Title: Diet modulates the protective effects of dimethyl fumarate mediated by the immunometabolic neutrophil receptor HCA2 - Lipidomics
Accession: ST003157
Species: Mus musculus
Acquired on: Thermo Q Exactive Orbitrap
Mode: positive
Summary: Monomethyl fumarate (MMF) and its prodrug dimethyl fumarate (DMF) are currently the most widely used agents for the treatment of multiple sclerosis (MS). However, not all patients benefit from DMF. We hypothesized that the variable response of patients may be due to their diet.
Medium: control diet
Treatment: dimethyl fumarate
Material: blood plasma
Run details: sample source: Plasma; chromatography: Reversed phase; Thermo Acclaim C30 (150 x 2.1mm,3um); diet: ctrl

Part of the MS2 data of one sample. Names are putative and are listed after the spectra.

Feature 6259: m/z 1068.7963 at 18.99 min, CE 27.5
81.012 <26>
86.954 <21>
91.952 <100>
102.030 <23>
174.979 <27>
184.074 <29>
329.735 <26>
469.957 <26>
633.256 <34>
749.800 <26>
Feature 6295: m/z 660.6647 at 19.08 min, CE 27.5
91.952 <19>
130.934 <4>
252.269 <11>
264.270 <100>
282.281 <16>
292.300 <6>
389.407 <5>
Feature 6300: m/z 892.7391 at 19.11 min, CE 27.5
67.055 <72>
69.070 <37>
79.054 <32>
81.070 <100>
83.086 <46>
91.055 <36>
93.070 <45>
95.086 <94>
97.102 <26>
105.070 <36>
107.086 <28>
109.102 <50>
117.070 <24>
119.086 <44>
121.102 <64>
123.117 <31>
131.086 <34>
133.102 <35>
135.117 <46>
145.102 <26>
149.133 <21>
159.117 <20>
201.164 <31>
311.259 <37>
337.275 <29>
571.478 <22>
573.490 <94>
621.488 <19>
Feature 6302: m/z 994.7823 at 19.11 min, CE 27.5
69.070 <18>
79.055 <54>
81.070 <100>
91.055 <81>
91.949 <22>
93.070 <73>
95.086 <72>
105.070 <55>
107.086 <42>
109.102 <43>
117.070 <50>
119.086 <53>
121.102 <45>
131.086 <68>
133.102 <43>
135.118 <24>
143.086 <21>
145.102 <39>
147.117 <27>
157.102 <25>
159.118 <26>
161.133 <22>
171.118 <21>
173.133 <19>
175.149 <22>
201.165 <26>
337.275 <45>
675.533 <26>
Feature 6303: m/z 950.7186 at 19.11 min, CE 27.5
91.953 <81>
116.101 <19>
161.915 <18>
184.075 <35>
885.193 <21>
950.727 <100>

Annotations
6259 (1068.7963): Unassigned.
6295 (660.6647): Fragments are those of a ceramide. Mass fits Cer 18:1;O2/26:0, C44H87NO3, as [M+H-H2O]+.
6300 (892.7391): The ion is C57H98NO6+.
6302 (994.7823): Fragment formulas: 131.086 C10H11+, 105.070 C8H9+, 95.086 C7H11+, 93.070 C7H9+, 91.055 C7H7+, 81.070 C6H9+. Ion formula probably C65H104NO6+.
6303 (950.7186): Not annotated.
